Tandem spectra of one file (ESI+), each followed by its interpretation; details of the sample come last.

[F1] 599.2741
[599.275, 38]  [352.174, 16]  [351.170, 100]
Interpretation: No confident match or formula. It comes off at 7.9 min.

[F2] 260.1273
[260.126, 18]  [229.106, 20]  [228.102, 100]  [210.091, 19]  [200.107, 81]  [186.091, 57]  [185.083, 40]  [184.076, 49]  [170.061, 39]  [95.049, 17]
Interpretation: Best formula C15H17NO3 as [M+H]+; not identified further. It comes off at 8.0 min.
Assigned peaks: m/z 95.049 C6H7O+; m/z 170.061 C11H8NO+ loss of C4H10O2; m/z 184.076 C12H10NO+ loss of C3H8O2; m/z 185.083 C12H11NO+•; m/z 186.091 C12H12NO+ loss of C3H6O2; m/z 200.107 C13H14NO+ loss of C2H4O2; m/z 210.091 C14H12NO+ loss of CH6O2; m/z 228.102 C14H14NO2+ loss of CH4O; m/z 260.126 precursor

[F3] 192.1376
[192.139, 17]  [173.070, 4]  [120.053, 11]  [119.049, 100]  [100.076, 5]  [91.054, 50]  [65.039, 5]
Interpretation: Composition C12H18NO+; not identified further. Class: Benzene and substituted derivatives. Estimated probability 1.00. It comes off at 8.0 min.
Assigned peaks: m/z 65.039 C5H5+; m/z 91.054 C7H7+; m/z 100.076 C5H10NO+ loss of C7H8; m/z 119.049 C8H7O+ loss of C4H11N; m/z 192.139 precursor

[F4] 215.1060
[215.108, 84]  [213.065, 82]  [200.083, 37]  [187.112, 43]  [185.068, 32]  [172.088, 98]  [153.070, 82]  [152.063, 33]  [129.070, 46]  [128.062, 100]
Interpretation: Composition C14H15O2+; not identified further. Estimated probability 1.00. It comes off at 8.0 min.
Assigned peaks: m/z 128.062 C10H8+•; m/z 129.070 C10H9+ loss of C4H6O2; m/z 152.063 C12H8+•; m/z 153.070 C12H9+ loss of C2H6O2; m/z 172.088 C12H12O+•; m/z 187.112 C13H15O+ loss of CO; m/z 200.083 C13H12O2+•; m/z 215.108 precursor

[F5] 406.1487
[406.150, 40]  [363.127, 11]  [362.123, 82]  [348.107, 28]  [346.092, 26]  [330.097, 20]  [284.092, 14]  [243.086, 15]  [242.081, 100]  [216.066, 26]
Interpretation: Ion C20H24NO8+, likely [M+H]+ of C20H23NO8; structure open. Estimated probability 0.90. It comes off at 8.0 min.
Assigned peaks: m/z 216.066 C12H10NO3+; m/z 242.081 C14H12NO3+; m/z 284.092 C16H14NO4+; m/z 330.097 C17H16NO6+ loss of C3H8O2; m/z 346.092 C17H16NO7+ loss of C3H8O; m/z 348.107 C17H18NO7+ loss of C3H6O; m/z 362.123 C18H20NO7+ loss of C2H4O; m/z 406.150 precursor

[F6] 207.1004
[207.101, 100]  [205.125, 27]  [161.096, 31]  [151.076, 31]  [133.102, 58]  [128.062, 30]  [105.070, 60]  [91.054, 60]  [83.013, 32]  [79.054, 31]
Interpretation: Ion C12H15O3+, likely [M+H]+ of C12H14O3; structure open. Estimated probability 0.91. It comes off at 8.1 min.
Assigned peaks: m/z 79.054 C6H7+; m/z 83.013 C4H3O2+; m/z 91.054 C7H7+; m/z 105.070 C8H9+; m/z 128.062 C10H8+•; m/z 133.102 C10H13+ loss of C2H2O3; m/z 151.076 C9H11O2+ loss of C3H4O; m/z 161.096 C11H13O+ loss of CH2O2; m/z 207.101 precursor

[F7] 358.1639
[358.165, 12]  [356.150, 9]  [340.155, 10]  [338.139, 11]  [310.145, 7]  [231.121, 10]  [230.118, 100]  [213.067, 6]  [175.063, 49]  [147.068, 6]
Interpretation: Composition C20H24NO5+; not identified further. Estimated probability 0.99. It comes off at 8.1 min.
Assigned peaks: m/z 175.063 C10H9NO2+•; m/z 230.118 C14H16NO2+; m/z 310.145 C19H20NO3+ loss of CH4O2; m/z 340.155 C20H22NO4+ loss of H2O; m/z 358.165 precursor

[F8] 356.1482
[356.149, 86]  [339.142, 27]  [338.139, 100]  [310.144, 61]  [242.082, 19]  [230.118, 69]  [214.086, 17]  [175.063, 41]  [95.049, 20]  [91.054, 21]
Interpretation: Ion C20H22NO5+, likely [M+H]+ of C20H21NO5; structure open. Estimated probability 0.85. It comes off at 8.2 min.
Assigned peaks: m/z 91.054 C7H7+; m/z 95.049 C6H7O+; m/z 175.063 C10H9NO2+•; m/z 214.086 C13H12NO2+; m/z 230.118 C14H16NO2+; m/z 242.082 C14H12NO3+; m/z 310.144 C19H20NO3+ loss of CH2O2; m/z 338.139 C20H20NO4+ loss of H2O; m/z 356.149 precursor

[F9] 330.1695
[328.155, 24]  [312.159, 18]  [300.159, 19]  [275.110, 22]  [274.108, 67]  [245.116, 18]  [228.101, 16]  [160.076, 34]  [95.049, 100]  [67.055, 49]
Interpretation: Ion C19H24NO4+, likely [M+H]+ of C19H23NO4; structure open. Estimated probability 0.84. It comes off at 8.3 min.
Assigned peaks: m/z 67.055 C5H7+; m/z 95.049 C6H7O+; m/z 160.076 C10H10NO+; m/z 228.101 C14H14NO2+; m/z 245.116 C15H17O3+ loss of C4H7NO; m/z 274.108 C15H16NO4+ loss of C4H8; m/z 300.159 C18H22NO3+ loss of CH2O; m/z 312.159 C19H22NO3+ loss of H2O

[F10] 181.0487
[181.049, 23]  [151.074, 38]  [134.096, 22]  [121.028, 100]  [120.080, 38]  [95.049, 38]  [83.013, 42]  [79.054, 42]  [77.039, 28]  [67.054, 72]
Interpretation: The ion is best explained as C9H9O4+. It comes off at 8.3 min.
Assigned peaks: m/z 67.054 C5H7+; m/z 77.039 C6H5+; m/z 79.054 C6H7+; m/z 83.013 C4H3O2+ loss of C5H6O2; m/z 95.049 C6H7O+ loss of C3H2O3; m/z 121.028 C7H5O2+ loss of C2H4O2; m/z 181.049 precursor

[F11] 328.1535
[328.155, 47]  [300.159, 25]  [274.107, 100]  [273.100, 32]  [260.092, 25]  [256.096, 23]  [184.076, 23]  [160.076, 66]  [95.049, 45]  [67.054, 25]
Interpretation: Ion C19H22NO4+, likely [M+H]+ of C19H21NO4; structure open. Estimated probability 0.83. It comes off at 8.3 min.
Assigned peaks: m/z 67.054 C5H7+; m/z 95.049 C6H7O+; m/z 160.076 C10H10NO+; m/z 184.076 C12H10NO+; m/z 256.096 C15H14NO3+ loss of C4H8O; m/z 260.092 C14H14NO4+ loss of C5H8; m/z 273.100 C15H15NO4+•; m/z 274.107 C15H16NO4+ loss of C4H6; m/z 300.159 C18H22NO3+ loss of CO; m/z 328.155 precursor

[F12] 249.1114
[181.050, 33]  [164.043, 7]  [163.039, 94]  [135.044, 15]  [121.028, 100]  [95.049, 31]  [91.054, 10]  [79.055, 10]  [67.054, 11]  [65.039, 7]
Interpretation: Composition C14H17O4+; not identified further. Estimated probability 1.00. It comes off at 8.4 min.
Assigned peaks: m/z 65.039 C5H5+; m/z 67.054 C5H7+; m/z 79.055 C6H7+; m/z 91.054 C7H7+; m/z 95.049 C6H7O+; m/z 121.028 C7H5O2+; m/z 135.044 C8H7O2+; m/z 163.039 C9H7O3+ loss of C5H10O; m/z 181.050 C9H9O4+ loss of C5H8

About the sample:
Source: Penicillium chrysogenum
MS platform: impact II
Preparation in this study: Fungal extracts analyzed on a Bruker Impact II QTOF mass spectrometer.
Sample metadata: material: fungal extract
Dataset: Set of Amazonian fungal strains part 3
